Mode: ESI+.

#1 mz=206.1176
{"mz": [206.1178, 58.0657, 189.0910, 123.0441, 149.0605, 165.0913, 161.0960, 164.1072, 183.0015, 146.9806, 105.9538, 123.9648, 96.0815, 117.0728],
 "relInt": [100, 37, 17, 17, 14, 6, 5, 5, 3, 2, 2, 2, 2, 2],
 "ann": ["C12H16NO2+ (precursor)", "C3H8N+ (C9H8O2 lost)", "C12H13O2+ (NH3 lost)", "C7H7O2+ (C5H9N lost)", "C9H9O2+ (C3H7N lost)", "C10H13O2+ (C2H3N lost)", "C11H13O+ (CH3NO lost)", "C10H14NO+ (C2H2O lost)", "", "", "", "", "C6H10N+ (C6H6O2 lost)", ""]}
Assignment: The ion is C12H16NO2+. (p = 0.98). RT 10.2 min.

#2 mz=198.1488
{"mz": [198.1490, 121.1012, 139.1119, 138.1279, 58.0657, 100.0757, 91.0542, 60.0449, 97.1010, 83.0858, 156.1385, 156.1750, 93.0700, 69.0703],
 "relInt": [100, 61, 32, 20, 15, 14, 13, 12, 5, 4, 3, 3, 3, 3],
 "ann": ["C11H20NO2+ (precursor)", "C9H13+ (C2H7NO2 lost)", "C9H15O+ (C2H5NO lost)", "C9H16N+ (C2H4O2 lost)", "C3H8N+ (C8H12O2 lost)", "C5H10NO+ (C6H10O lost)", "C7H7+ (C4H13NO2 lost)", "C2H6NO+ (C9H14O lost)", "C7H13+ (C4H7NO2 lost)", "C6H11+ (C5H9NO2 lost)", "C9H18NO+ (C2H2O lost)", "", "C7H9+ (C4H11NO2 lost)", "C5H9+ (C6H11NO2 lost)"]}
Assignment: The ion is C11H20NO2+. (p = 1.00). RT 10.2 min.
Possible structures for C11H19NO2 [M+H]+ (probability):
1-acetyl-2,2,6,6-tetramethylpiperidin-4-one, CC(=O)N1C(C)(C)CC(=O)CC1(C)C, p=0.16
N-[2-(4-oxocyclohexyl)propan-2-yl]acetamide, CC(=O)NC(C)(C)C1CCC(=O)CC1, p=0.04
not listed, p=0.80

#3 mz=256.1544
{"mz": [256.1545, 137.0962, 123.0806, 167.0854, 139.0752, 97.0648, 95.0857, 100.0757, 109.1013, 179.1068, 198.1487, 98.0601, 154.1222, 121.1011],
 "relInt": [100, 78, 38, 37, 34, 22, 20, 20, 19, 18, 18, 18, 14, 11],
 "ann": ["C13H22NO4+ (precursor)", "C9H13O+ (C4H9NO3 lost)", "", "C13H11+ (H11NO4 lost)", "C8H11O2+ (C5H11NO2 lost)", "C6H9O+ (C7H13NO3 lost)", "C7H11+ (C6H11NO4 lost)", "C5H10NO+ (C8H12O3 lost)", "C8H13+ (C5H9NO4 lost)", "C11H15O2+ (C2H7NO2 lost)", "C11H20NO2+ (C2H2O2 lost)", "C5H8NO+ (C8H14O3 lost)", "C9H16NO+ (C4H6O3 lost)", "C9H13+ (C4H9NO4 lost)"]}
Assignment: Tentative composition C13H22NO4+. (p = 0.81). RT 10.2 min.

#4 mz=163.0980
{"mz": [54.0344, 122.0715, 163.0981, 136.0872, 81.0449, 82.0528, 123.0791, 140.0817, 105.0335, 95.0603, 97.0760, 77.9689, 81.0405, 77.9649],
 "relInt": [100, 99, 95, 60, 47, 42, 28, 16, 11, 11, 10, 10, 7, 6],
 "ann": ["C3H4N+ (C5H7N3 lost)", "C6H8N3+ (C2H3N lost)", "C8H11N4+ (precursor)", "C7H10N3+ (HCN lost)", "C4H5N2+ (C4H6N2 lost)", "", "", "", "", "C5H7N2+ (C3H4N2 lost)", "C5H9N2+ (C3H2N2 lost)", "", "", ""]}
Assignment: The ion is C8H11N4+. (p = 1.00). RT 8.7 min.

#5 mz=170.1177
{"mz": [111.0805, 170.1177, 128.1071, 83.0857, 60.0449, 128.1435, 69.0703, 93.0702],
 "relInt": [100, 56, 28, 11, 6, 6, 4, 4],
 "ann": ["C7H11O+ (C2H5NO lost)", "C9H16NO2+ (precursor)", "C7H14NO+ (C2H2O lost)", "C6H11+ (C3H5NO2 lost)", "C2H6NO+ (C7H10O lost)", "", "", ""]}
Assignment: The ion is C9H16NO2+. (p = 1.00). RT 10.2 min.

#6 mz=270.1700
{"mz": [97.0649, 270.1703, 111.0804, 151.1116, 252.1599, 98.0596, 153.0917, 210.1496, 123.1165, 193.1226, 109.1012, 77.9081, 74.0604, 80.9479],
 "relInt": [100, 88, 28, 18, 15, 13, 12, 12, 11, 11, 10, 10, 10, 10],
 "ann": ["C6H9O+ (C8H15NO3 lost)", "C14H24NO4+ (precursor)", "C7H11O+ (C7H13NO3 lost)", "C10H15O+ (C4H9NO3 lost)", "C14H22NO3+ (H2O lost)", "C5H8NO+ (C9H16O3 lost)", "C9H13O2+ (C5H11NO2 lost)", "C12H20NO2+ (C2H4O2 lost)", "C9H15+ (C5H9NO4 lost)", "C12H17O2+ (C2H7NO2 lost)", "C8H13+ (C6H11NO4 lost)", "", "C3H8NO+ (C11H16O3 lost)", ""]}
Assignment: The ion is C14H24NO4+. (p = 0.97). RT 10.2 min.

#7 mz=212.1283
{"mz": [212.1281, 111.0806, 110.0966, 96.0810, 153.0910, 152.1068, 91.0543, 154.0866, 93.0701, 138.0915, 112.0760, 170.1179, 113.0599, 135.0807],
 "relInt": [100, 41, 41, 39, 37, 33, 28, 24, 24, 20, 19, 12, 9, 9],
 "ann": ["C11H18NO3+ (precursor)", "C7H11O+ (C4H7NO2 lost)", "C7H12N+ (C4H6O3 lost)", "C6H10N+ (C5H8O3 lost)", "C9H13O2+ (C2H5NO lost)", "C9H14NO+ (C2H4O2 lost)", "C7H7+ (C4H11NO3 lost)", "C8H12NO2+ (C3H6O lost)", "C7H9+ (C4H9NO3 lost)", "C8H12NO+ (C3H6O2 lost)", "C6H10NO+ (C5H8O2 lost)", "C9H16NO2+ (C2H2O lost)", "C6H9O2+ (C5H9NO lost)", ""]}
Assignment: The ion is C11H18NO3+. (p = 0.99). RT 10.2 min.

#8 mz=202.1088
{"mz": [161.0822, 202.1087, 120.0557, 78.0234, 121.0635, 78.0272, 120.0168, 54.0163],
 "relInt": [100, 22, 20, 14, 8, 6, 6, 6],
 "ann": ["C8H9N4+ (C2H3N lost)", "C10H12N5+ (precursor)", "C6H6N3+ (C4H6N2 lost)", "", "", "", "", ""]}
Assignment: The ion is C10H12N5+. (p = 0.99). RT 7.9 min.

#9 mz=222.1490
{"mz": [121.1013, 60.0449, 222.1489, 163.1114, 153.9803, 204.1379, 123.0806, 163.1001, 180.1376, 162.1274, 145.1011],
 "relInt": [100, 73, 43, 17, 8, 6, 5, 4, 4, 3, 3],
 "ann": ["C9H13+ (C4H7NO2 lost)", "C2H6NO+ (C11H14O lost)", "C13H20NO2+ (precursor)", "C11H15O+ (C2H5NO lost)", "", "C13H18NO+ (H2O lost)", "", "", "", "", ""]}
Assignment: The ion is C13H20NO2+. (p = 0.99). RT 10.2 min.

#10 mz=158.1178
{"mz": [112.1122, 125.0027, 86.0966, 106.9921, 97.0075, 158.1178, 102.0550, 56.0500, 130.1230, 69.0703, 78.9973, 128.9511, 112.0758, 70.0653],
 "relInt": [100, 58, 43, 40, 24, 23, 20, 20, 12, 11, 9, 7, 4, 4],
 "ann": ["C7H14N+ (CH2O2 lost)", "", "C5H12N+ (C3H4O2 lost)", "", "", "C8H16NO2+ (precursor)", "C4H8NO2+ (C4H8 lost)", "C3H6N+ (C5H10O2 lost)", "C7H16NO+ (CO lost)", "C5H9+ (C3H7NO2 lost)", "", "", "C6H10NO+ (C2H6O lost)", ""]}
Assignment: The ion is C8H16NO2+. (p = 0.99). RT 10.3 min.

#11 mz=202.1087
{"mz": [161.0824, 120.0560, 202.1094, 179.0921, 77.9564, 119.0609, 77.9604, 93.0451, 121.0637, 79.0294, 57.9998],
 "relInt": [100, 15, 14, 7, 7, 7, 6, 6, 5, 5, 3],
 "ann": ["C8H9N4+ (C2H3N lost)", "C6H6N3+ (C4H6N2 lost)", "C10H12N5+ (precursor)", "", "", "C7H7N2+ (C3H5N3 lost)", "", "C5H5N2+ (C5H7N3 lost)", "", "C4H3N2+ (C6H9N3 lost)", ""]}
Assignment: The ion is C10H12N5+. (p = 1.00). RT 8.9 min.

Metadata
Organism: Homo sapiens
Mass spectrometer: Q Exactive
Study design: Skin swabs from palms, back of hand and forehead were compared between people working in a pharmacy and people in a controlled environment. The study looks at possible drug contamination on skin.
This injection: material: skin swab
Study: Pharm vs Control Skin study
Tags: Skin, Metabolomics, Drugs
